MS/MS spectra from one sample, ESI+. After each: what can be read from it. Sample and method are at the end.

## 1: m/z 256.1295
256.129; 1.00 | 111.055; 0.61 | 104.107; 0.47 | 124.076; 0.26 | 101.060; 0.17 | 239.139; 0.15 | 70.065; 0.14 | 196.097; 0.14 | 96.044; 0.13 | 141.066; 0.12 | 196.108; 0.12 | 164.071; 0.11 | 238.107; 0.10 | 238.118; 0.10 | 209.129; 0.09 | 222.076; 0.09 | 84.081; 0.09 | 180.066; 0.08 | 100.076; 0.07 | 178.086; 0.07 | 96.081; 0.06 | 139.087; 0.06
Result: Likely formula C11H17N3O4 ([M+H]+, ion C11H18N3O4+). Estimated probability 0.84. Retention time: 0.4 min.
Annotated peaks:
- 70.065: C4H8N+
- 84.081: C5H10N+
- 96.044: C5H6NO+
- 96.081: C6H10N+
- 100.076: C5H10NO+
- 101.060: C5H9O2+
- 104.107: C5H14NO+
- 111.055: C5H7N2O+
- 124.076: C7H10NO+
- 139.087: C7H11N2O+
- 141.066: C6H9N2O2+
- 164.071: C9H10NO2+
- 178.086: C10H12NO2+
- 180.066: C9H10NO3+
- 196.097: C10H14NO3+
- 196.108: C9H14N3O2+
- 238.118: C11H16N3O3+
- 256.129: C11H18N3O4+ (precursor)

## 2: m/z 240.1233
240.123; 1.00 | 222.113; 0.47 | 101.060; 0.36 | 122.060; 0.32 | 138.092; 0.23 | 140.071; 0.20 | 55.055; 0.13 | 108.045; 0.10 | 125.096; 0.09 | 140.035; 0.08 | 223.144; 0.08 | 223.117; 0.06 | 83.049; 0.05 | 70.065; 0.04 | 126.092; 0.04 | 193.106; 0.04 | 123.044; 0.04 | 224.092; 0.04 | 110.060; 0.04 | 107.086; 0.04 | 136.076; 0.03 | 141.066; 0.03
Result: Ion formula C12H18NO4+; adduct and structure open. Estimated probability 0.99. Retention time: 0.5 min.
Annotated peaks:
- 55.055: C4H7+
- 70.065: C4H8N+
- 83.049: C5H7O+
- 101.060: C5H9O2+
- 107.086: C8H11+
- 108.045: C6H6NO+
- 110.060: C6H8NO+
- 122.060: C7H8NO+
- 123.044: C7H7O2+
- 125.096: C8H13O+
- 126.092: C7H12NO+
- 136.076: C8H10NO+
- 138.092: C8H12NO+
- 140.035: C6H6NO3+
- 140.071: C7H10NO2+
- 222.113: C12H16NO3+
- 224.092: C11H14NO4+
- 240.123: C12H18NO4+ (precursor)

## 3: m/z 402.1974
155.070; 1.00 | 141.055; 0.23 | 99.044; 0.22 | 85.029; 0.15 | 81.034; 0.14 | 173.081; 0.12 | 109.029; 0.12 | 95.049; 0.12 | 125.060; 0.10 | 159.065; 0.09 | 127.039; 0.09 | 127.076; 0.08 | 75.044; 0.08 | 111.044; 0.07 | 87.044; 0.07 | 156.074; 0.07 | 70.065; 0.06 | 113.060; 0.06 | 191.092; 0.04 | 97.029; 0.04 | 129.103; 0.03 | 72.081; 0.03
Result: Likely formula C15H28O11 ([M+NH4]+, ion C15H32NO11+). Likely class: Organooxygen compounds. Estimated probability 0.98. Retention time: 0.5 min.
Annotated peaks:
- 75.044: C3H7O2+
- 81.034: C5H5O+
- 85.029: C4H5O2+
- 87.044: C4H7O2+
- 95.049: C6H7O+
- 97.029: C5H5O2+
- 99.044: C5H7O2+
- 109.029: C6H5O2+
- 111.044: C6H7O2+
- 113.060: C6H9O2+
- 125.060: C7H9O2+
- 127.039: C6H7O3+
- 127.076: C7H11O2+
- 141.055: C7H9O3+
- 155.070: C8H11O3+
- 159.065: C7H11O4+
- 173.081: C8H13O4+
- 191.092: C8H15O5+

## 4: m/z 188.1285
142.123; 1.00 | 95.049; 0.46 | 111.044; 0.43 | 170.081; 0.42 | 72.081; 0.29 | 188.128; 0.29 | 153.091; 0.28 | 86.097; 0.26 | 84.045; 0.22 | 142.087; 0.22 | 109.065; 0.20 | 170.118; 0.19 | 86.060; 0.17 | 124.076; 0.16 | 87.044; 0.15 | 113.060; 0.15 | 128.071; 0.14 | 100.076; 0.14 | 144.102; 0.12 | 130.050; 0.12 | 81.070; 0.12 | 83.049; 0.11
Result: Likely formula C9H17NO3 ([M+H]+, ion C9H18NO3+). Estimated probability 0.91. Retention time: 0.5 min.
Annotated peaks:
- 72.081: C4H10N+
- 81.070: C6H9+
- 83.049: C5H7O+
- 84.045: C4H6NO+
- 86.060: C4H8NO+
- 86.097: C5H12N+
- 87.044: C4H7O2+
- 95.049: C6H7O+
- 100.076: C5H10NO+
- 109.065: C7H9O+
- 111.044: C6H7O2+
- 113.060: C6H9O2+
- 124.076: C7H10NO+
- 128.071: C6H10NO2+
- 130.050: C5H8NO3+
- 142.087: C7H12NO2+
- 142.123: C8H16NO+
- 144.102: C7H14NO2+
- 153.091: C9H13O2+
- 170.118: C9H16NO2+
- 188.128: C9H18NO3+ (precursor)

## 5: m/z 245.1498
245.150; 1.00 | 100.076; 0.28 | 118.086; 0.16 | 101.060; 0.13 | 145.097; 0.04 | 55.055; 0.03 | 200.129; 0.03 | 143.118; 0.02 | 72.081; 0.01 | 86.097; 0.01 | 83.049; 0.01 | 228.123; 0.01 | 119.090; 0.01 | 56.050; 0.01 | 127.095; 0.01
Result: Ion formula C11H21N2O4+; adduct and structure open. Estimated probability 0.98. Retention time: 0.5 min.
Annotated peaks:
- 55.055: C4H7+
- 72.081: C4H10N+
- 83.049: C5H7O+
- 86.097: C5H12N+
- 100.076: C5H10NO+
- 101.060: C5H9O2+
- 118.086: C5H12NO2+
- 143.118: C7H15N2O+
- 145.097: C6H13N2O2+
- 200.129: C10H18NO3+
- 245.150: C11H21N2O4+ (precursor)

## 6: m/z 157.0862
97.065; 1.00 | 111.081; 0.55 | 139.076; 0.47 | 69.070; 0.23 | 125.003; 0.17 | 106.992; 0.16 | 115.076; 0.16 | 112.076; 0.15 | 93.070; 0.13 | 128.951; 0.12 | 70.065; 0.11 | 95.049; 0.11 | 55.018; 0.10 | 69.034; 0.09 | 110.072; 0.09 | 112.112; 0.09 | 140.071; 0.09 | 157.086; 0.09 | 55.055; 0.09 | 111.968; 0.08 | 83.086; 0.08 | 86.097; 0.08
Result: Level 4: C8H13O3+. Retention time: 0.5 min.
Annotated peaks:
- 55.018: C3H3O+
- 55.055: C4H7+
- 69.034: C4H5O+
- 69.070: C5H9+
- 83.086: C6H11+
- 93.070: C7H9+
- 95.049: C6H7O+
- 97.065: C6H9O+
- 111.081: C7H11O+
- 115.076: C6H11O2+
- 139.076: C8H11O2+
- 157.086: C8H13O3+ (precursor)

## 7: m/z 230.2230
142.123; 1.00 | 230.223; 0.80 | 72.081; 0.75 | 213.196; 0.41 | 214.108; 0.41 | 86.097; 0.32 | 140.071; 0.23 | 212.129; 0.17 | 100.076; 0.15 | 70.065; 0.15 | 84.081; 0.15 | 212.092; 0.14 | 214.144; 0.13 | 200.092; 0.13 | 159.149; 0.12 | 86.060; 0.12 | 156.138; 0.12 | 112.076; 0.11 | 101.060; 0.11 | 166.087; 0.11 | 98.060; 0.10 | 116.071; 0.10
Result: Likely formula C12H27N3O ([M+H]+, ion C12H28N3O+). Likely class: Carboximidic acids and derivatives. Estimated probability 0.93. Retention time: 0.5 min.
Annotated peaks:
- 70.065: C4H8N+
- 72.081: C4H10N+
- 84.081: C5H10N+
- 86.060: C4H8NO+
- 86.097: C5H12N+
- 98.060: C5H8NO+
- 100.076: C5H10NO+
- 112.076: C6H10NO+
- 142.123: C8H16NO+
- 156.138: C9H18NO+
- 159.149: C8H19N2O+
- 213.196: C12H25N2O+
- 230.223: C12H28N3O+ (precursor)

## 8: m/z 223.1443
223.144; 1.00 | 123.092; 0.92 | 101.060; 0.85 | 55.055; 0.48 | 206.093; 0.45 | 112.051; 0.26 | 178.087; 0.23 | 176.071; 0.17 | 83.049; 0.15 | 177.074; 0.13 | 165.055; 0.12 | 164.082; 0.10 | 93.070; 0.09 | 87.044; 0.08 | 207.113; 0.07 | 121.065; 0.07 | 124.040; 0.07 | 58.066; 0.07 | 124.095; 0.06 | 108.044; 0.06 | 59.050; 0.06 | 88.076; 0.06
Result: Ion formula C12H19N2O2+; adduct and structure open. Estimated probability 0.96. Retention time: 0.5 min.
Annotated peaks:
- 55.055: C4H7+
- 58.066: C3H8N+
- 59.050: C3H7O+
- 83.049: C5H7O+
- 87.044: C4H7O2+
- 88.076: C4H10NO+
- 93.070: C7H9+
- 101.060: C5H9O2+
- 108.044: C6H6NO+
- 121.065: C8H9O+
- 123.092: C7H11N2+
- 124.040: C6H6NO2+
- 178.087: C10H12NO2+
- 207.113: C11H15N2O2+
- 223.144: C12H19N2O2+ (precursor)

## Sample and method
Sample origin: Homo sapiens
MS platform: Q Exactive
Study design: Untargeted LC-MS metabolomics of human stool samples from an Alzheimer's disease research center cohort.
Sample metadata: material: stool
Data set: U19 Stanford ADRC Samples
